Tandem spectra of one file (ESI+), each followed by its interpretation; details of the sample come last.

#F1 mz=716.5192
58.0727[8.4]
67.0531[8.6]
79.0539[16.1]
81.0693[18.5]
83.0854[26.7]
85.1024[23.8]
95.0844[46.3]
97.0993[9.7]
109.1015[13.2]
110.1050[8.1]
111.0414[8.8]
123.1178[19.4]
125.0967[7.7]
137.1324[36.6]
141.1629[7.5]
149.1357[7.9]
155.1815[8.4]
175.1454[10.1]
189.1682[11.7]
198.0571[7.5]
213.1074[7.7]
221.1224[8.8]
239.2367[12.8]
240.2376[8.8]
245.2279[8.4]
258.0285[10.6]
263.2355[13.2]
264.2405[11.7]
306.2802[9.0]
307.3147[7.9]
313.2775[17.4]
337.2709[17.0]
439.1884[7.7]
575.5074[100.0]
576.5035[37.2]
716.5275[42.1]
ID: PE 34:2, C39H74NO8P, [M+H]+; phosphatidylethanolamine by its class-specific fragments. Sum composition; the individual chains are not resolved. Retention time: 964 s.

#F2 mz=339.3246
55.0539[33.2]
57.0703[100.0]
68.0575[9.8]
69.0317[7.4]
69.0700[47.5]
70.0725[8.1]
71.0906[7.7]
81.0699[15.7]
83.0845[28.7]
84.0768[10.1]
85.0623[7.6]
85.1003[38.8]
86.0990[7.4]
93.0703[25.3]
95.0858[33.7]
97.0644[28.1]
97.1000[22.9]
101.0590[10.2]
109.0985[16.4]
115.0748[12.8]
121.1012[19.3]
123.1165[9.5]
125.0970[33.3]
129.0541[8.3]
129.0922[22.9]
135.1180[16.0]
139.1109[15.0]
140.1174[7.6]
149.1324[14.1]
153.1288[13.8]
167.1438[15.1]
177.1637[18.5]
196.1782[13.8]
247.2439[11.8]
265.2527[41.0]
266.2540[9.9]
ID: Fragment formulas: 265.2527 C18H33O+, 69.0700 C5H9+, 57.0703 C4H9+. C22H43O2+; most likely C22H42O2 as [M+H]+. No structure assigned. Retention time: 993 s.

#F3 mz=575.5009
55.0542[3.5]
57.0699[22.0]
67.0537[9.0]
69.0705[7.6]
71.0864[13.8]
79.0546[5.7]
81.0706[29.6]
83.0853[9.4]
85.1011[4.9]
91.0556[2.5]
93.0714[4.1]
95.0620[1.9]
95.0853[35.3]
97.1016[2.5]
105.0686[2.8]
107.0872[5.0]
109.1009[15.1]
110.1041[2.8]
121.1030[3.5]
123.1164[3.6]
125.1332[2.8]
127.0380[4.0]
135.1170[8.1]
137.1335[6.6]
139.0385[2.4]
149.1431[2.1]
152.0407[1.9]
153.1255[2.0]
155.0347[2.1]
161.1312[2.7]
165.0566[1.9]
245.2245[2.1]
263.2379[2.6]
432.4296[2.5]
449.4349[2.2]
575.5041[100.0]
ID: Assigned ions: 95.0853 C7H11+, 81.0706 C6H9+. C37H67O4+; most likely C37H68O5 as [M+H-H2O]+. No structure assigned. Retention time: 1000 s.

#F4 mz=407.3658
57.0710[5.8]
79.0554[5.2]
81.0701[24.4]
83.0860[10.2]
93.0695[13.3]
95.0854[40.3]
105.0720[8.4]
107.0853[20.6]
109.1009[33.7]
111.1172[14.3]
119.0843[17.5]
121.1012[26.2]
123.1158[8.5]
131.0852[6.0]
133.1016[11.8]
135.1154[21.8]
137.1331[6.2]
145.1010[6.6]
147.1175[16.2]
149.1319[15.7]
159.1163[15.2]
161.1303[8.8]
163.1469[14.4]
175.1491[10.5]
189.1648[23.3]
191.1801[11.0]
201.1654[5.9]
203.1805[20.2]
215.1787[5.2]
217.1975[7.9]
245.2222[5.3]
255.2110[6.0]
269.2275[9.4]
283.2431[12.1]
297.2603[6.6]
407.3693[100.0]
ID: Ion formula C30H47+; adduct and structure open. Retention time: 1003 s.

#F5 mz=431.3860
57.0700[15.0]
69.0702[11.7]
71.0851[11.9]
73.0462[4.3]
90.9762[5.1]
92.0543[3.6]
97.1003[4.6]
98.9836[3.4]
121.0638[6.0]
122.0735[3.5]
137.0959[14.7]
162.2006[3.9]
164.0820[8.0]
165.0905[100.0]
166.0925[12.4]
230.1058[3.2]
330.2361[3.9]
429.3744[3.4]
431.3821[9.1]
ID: Ion formula C29H51O2+; adduct and structure open. Retention time: 1012 s.

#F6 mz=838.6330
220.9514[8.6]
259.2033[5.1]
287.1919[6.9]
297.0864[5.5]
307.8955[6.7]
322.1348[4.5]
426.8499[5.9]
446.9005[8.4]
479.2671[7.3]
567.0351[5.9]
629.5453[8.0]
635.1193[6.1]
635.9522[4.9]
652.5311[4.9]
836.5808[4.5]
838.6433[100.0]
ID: Unassigned. Retention time: 1027 s.

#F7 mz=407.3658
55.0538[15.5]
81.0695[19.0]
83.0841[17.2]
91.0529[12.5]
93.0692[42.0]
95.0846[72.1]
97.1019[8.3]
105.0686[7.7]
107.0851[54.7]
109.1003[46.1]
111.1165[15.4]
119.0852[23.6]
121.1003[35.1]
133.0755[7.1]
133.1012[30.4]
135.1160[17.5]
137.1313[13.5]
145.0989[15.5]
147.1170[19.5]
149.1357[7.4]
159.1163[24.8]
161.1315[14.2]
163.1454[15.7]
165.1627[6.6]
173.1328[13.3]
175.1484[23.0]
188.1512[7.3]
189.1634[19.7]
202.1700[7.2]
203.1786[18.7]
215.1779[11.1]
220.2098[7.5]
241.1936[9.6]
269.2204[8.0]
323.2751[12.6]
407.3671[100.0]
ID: Peaks explained: 109.1003 C8H13+, 107.0851 C8H11+, 95.0846 C7H11+, 93.0692 C7H9+. Ion formula C30H47+; adduct and structure open. Retention time: 1033 s.

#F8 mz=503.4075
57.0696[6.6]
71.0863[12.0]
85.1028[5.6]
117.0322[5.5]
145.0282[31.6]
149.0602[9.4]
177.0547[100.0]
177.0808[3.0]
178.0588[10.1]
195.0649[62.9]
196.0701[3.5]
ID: Ion formula C32H55O4+; adduct and structure open. Retention time: 1055 s.

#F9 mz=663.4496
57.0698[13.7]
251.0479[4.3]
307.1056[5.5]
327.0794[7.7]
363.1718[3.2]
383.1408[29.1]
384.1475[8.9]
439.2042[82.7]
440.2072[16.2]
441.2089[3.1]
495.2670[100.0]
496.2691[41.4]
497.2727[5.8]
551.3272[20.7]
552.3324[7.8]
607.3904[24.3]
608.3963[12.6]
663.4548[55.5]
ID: Putatively Tris(2,4-di-tert-butylphenyl)phosphate (C42H63O4P, [M+H]+): CC(C)(C)c1ccc(OP(=O)(Oc2ccc(C(C)(C)C)cc2C(C)(C)C)Oc2ccc(C(C)(C)C)cc2C(C)(C)C)c(C(C)(C)C)c1 A positional isomer or stereoisomer could give the same spectrum. Retention time: 1074 s.

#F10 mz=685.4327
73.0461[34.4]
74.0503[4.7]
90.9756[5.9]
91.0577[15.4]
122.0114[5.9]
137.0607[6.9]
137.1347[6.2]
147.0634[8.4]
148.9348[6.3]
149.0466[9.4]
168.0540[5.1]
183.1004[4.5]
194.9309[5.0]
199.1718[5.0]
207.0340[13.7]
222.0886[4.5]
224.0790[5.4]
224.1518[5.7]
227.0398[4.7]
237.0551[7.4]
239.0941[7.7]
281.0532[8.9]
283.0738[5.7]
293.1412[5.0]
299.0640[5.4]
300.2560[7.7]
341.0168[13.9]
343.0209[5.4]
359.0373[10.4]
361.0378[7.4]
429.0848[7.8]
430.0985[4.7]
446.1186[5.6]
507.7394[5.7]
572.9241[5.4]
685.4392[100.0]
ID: No confident match or formula. Retention time: 1076 s.

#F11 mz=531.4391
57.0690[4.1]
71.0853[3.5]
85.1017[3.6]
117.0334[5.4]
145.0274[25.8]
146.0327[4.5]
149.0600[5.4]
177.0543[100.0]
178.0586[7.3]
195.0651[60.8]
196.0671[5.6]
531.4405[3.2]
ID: Ion formula C34H59O4+; adduct and structure open. Retention time: 1086 s.

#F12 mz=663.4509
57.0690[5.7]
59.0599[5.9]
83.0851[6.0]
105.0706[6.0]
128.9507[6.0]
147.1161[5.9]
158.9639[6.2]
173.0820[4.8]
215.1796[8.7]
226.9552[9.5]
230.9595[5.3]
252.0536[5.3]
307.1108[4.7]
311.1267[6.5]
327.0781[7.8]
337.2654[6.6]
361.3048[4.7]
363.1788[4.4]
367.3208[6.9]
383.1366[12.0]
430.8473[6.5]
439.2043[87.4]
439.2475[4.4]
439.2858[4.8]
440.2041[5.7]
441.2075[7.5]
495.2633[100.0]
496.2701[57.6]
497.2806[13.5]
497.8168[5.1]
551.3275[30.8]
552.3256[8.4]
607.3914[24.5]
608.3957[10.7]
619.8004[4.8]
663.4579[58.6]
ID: Tentative: Tris(2,4-di-tert-butylphenyl)phosphate (C42H63O4P, [M+H]+), c1(OP(=O)(Oc2ccc(C(C)(C)C)cc2C(C)(C)C)Oc2ccc(C(C)(C)C)cc2C(C)(C)C)ccc(C(C)(C)C)cc1C(C)(C)C, or a close isomer. Retention time: 1108 s.

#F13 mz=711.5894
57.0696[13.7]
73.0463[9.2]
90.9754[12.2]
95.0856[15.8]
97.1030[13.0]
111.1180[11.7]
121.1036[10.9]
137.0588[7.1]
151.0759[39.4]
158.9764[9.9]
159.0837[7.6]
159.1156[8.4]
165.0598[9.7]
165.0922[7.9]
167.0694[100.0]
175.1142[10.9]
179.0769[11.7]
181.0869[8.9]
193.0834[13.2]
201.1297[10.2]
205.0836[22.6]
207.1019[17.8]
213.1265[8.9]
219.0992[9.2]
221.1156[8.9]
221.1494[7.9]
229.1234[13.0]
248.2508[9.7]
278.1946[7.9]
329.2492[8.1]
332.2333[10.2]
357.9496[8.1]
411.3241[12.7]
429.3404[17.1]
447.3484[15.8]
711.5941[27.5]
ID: Main product ions: 167.0694 C9H11O3+, 151.0759 C9H11O2+. Ion formula C46H79O5+; adduct and structure open. Retention time: 1117 s.

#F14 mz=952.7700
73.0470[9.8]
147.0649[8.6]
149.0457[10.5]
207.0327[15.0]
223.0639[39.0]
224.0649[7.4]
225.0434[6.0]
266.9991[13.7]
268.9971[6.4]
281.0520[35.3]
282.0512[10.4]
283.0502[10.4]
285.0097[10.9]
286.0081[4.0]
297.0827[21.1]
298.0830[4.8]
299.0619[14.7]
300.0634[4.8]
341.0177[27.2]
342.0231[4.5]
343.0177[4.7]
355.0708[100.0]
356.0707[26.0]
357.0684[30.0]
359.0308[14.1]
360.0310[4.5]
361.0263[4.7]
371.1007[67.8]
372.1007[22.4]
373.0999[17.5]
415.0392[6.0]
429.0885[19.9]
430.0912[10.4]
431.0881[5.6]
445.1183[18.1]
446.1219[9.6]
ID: Unassigned. Retention time: 1196 s.

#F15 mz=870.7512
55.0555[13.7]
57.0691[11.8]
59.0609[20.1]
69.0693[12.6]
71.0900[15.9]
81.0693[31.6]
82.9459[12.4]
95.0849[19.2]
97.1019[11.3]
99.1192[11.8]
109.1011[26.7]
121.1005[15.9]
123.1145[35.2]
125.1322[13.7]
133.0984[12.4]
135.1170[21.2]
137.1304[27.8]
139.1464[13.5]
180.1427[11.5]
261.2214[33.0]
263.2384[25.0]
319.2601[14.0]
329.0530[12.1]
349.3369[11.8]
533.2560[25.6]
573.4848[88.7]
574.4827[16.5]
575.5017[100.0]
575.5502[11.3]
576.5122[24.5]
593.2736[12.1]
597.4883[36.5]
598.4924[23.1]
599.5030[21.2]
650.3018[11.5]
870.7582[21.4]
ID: [M+NH4]+ of TG 52:5, C55H96O6 (rule-based lipid annotation). Only the total of carbons and double bonds is known. Retention time: 1254 s.

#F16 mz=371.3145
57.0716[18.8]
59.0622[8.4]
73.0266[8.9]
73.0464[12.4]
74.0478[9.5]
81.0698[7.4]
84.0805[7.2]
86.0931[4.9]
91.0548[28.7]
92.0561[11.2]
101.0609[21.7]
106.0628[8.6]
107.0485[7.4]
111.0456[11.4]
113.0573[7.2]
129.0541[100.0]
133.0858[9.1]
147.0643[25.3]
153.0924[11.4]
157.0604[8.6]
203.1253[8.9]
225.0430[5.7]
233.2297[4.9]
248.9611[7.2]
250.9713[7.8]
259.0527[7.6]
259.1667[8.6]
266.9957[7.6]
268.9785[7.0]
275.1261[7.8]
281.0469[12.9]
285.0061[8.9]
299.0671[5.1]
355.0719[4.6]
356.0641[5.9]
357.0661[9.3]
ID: Ion formula C22H43O4+; adduct and structure open. Retention time: 1266 s.

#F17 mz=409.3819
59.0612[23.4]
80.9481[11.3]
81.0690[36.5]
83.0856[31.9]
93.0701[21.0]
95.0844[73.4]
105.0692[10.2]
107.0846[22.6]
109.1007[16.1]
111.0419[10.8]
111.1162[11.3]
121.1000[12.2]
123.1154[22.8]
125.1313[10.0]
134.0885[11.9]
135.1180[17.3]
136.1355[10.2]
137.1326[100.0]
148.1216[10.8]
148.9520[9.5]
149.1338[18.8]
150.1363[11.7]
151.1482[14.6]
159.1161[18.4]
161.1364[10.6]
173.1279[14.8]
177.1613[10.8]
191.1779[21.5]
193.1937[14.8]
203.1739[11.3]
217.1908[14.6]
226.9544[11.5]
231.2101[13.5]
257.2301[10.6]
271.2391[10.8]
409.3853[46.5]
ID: Ion formula C30H49+; adduct and structure open. Retention time: 1326 s.

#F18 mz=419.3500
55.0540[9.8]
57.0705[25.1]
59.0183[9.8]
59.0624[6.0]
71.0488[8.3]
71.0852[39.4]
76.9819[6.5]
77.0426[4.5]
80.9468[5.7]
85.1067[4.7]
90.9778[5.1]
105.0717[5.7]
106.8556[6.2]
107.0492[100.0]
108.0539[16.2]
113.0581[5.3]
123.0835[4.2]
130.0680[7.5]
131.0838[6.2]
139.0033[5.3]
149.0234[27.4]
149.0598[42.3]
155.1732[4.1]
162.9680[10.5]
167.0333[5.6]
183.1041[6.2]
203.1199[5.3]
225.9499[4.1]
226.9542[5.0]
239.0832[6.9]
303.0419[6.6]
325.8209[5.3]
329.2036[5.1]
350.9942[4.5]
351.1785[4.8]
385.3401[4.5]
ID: Peaks explained: 149.0598 C9H9O2+, 107.0492 C7H7O+, 71.0852 C5H11+. Ion formula C27H47O3+; adduct and structure open. Retention time: 1336 s.
Ranked candidates for C27H46O3 [M+H]+: 0.19 octadecyl 3-(4-hydroxyphenyl)propanoate, CCCCCCCCCCCCCCCCCCOC(=O)CCc1ccc(O)cc1 | 0.06 nonadecyl 2-(4-hydroxyphenyl)acetate, CCCCCCCCCCCCCCCCCCCOC(=O)Cc1ccc(O)cc1 | 0.06 3-(4-octadecoxyphenyl)propanoic acid, CCCCCCCCCCCCCCCCCCOc1ccc(CCC(=O)O)cc1 | 0.05 3-(4-hydroxyphenyl)propyl octadecanoate, CCCCCCCCCCCCCCCCCC(=O)OCCCc1ccc(O)cc1 | 0.64 other

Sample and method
Instrument: Bruker Daltonics maXis series
This injection: method: diluted 1:10 injection, positive mode; run type: pooled QC
Data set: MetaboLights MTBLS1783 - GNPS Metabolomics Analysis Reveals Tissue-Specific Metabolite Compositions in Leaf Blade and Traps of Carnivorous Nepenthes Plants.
